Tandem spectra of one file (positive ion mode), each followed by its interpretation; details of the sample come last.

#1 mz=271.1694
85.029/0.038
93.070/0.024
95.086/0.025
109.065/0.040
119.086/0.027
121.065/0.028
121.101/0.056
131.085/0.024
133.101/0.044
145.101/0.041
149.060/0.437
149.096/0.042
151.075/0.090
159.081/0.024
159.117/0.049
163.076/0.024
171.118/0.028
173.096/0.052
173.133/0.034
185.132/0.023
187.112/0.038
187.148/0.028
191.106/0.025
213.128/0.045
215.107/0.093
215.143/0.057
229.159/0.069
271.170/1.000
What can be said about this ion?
The ion is C18H23O2+. Elutes at 10.6 min.
Peak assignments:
- m/z 85.029 C4H5O2+
- m/z 93.070 C7H9+
- m/z 95.086 C7H11+
- m/z 109.065 C7H9O+
- m/z 119.086 C9H11+
- m/z 121.065 C8H9O+
- m/z 131.085 C10H11+
- m/z 149.060 C9H9O2+
- m/z 149.096 C10H13O+
- m/z 151.075 C9H11O2+
- m/z 159.081 C11H11O+
- m/z 159.117 C12H15+
- m/z 163.076 C10H11O2+
- m/z 171.118 C13H15+
- m/z 173.096 C12H13O+ loss of C6H10O
- m/z 173.133 C13H17+ loss of C5H6O2
- m/z 185.132 C14H17+ loss of C4H6O2
- m/z 187.112 C13H15O+ loss of C5H8O
- m/z 187.148 C14H19+ loss of C4H4O2
- m/z 191.106 C12H15O2+ loss of C6H8
- m/z 213.128 C15H17O+ loss of C3H6O
- m/z 215.107 C14H15O2+ loss of C4H8
- m/z 215.143 C15H19O+ loss of C3H4O
- m/z 229.159 C16H21O+ loss of C2H2O
- m/z 271.170 C18H23O2+ (precursor)

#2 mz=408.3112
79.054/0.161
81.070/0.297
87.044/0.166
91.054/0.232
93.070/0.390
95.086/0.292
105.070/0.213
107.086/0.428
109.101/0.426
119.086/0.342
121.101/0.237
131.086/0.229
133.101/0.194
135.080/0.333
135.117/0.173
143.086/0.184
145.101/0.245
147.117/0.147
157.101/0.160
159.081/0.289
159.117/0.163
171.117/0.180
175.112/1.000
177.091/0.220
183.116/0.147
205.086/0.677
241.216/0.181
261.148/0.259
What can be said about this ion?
The ion is C24H42NO4+. Elutes at 10.7 min.
Peak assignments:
- m/z 79.054 C6H7+
- m/z 81.070 C6H9+
- m/z 87.044 C4H7O2+
- m/z 91.054 C7H7+
- m/z 93.070 C7H9+
- m/z 95.086 C7H11+
- m/z 105.070 C8H9+
- m/z 107.086 C8H11+
- m/z 109.101 C8H13+
- m/z 119.086 C9H11+
- m/z 131.086 C10H11+
- m/z 135.080 C9H11O+
- m/z 135.117 C10H15+
- m/z 143.086 C11H11+
- m/z 147.117 C11H15+
- m/z 157.101 C12H13+
- m/z 159.081 C11H11O+
- m/z 159.117 C12H15+
- m/z 171.117 C13H15+
- m/z 175.112 C12H15O+
- m/z 177.091 C11H13O2+
- m/z 183.116 C14H15+
- m/z 205.086 C12H13O3+
- m/z 241.216 C15H29O2+

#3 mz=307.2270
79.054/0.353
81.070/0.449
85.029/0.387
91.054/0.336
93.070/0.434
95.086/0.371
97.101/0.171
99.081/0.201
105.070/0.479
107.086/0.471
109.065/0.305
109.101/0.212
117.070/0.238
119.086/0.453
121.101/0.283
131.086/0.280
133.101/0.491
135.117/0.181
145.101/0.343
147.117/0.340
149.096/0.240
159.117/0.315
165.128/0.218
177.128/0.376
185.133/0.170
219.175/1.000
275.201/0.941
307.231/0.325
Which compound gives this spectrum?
The ion is C19H31O3+. Elutes at 10.7 min.
Peak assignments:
- m/z 79.054 C6H7+
- m/z 81.070 C6H9+
- m/z 85.029 C4H5O2+
- m/z 91.054 C7H7+
- m/z 93.070 C7H9+
- m/z 95.086 C7H11+
- m/z 97.101 C7H13+
- m/z 99.081 C6H11O+
- m/z 105.070 C8H9+
- m/z 107.086 C8H11+
- m/z 109.065 C7H9O+
- m/z 109.101 C8H13+
- m/z 117.070 C9H9+
- m/z 119.086 C9H11+
- m/z 131.086 C10H11+
- m/z 135.117 C10H15+
- m/z 147.117 C11H15+
- m/z 149.096 C10H13O+
- m/z 159.117 C12H15+
- m/z 165.128 C11H17O+
- m/z 177.128 C12H17O+
- m/z 219.175 C15H23O+ loss of C4H8O2
- m/z 275.201 C18H27O2+ loss of CH4O

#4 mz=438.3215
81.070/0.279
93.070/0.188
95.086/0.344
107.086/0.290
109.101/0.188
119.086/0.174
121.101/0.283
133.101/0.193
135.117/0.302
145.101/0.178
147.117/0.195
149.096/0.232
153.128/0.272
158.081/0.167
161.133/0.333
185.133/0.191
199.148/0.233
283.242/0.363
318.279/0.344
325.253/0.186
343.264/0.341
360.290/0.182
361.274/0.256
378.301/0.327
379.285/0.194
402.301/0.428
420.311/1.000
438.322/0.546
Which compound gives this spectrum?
The ion is C25H44NO5+. Elutes at 10.7 min.
Peak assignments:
- m/z 81.070 C6H9+
- m/z 93.070 C7H9+
- m/z 95.086 C7H11+
- m/z 107.086 C8H11+
- m/z 109.101 C8H13+
- m/z 119.086 C9H11+
- m/z 135.117 C10H15+
- m/z 147.117 C11H15+
- m/z 149.096 C10H13O+
- m/z 153.128 C10H17O+
- m/z 158.081 C7H12NO3+
- m/z 161.133 C12H17+
- m/z 185.133 C14H17+
- m/z 199.148 C15H19+
- m/z 318.279 C21H36NO+
- m/z 325.253 C23H33O+
- m/z 343.264 C23H35O2+ loss of C2H9NO3
- m/z 360.290 C23H38NO2+ loss of C2H6O3
- m/z 361.274 C23H37O3+ loss of C2H7NO2
- m/z 378.301 C23H40NO3+ loss of C2H4O2
- m/z 379.285 C23H39O4+ loss of C2H5NO
- m/z 402.301 C25H40NO3+ loss of 2 H2O
- m/z 420.311 C25H42NO4+ loss of H2O
- m/z 438.322 C25H44NO5+ (precursor)

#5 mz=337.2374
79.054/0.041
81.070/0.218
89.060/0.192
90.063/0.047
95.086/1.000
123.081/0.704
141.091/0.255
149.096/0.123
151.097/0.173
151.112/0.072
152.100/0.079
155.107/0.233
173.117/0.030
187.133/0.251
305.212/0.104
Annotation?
Ion C20H33O4+, likely [M+H]+ of C20H32O4; structure open. Elutes at 10.7 min.
Peak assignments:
- m/z 79.054 C6H7+
- m/z 81.070 C6H9+
- m/z 95.086 C7H11+
- m/z 123.081 C8H11O+
- m/z 141.091 C8H13O2+
- m/z 149.096 C10H13O+
- m/z 151.097 C6H15O4+
- m/z 151.112 C10H15O+
- m/z 155.107 C9H15O2+
- m/z 187.133 C10H19O3+
- m/z 305.212 C19H29O3+ loss of CH4O

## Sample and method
Source given for the study: Ocean Environmental Samples
Instrument: Q Exactive
Study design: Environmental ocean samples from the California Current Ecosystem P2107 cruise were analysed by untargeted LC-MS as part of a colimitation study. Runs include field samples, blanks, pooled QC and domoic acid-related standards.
Sample: method: Q Exactive
Study: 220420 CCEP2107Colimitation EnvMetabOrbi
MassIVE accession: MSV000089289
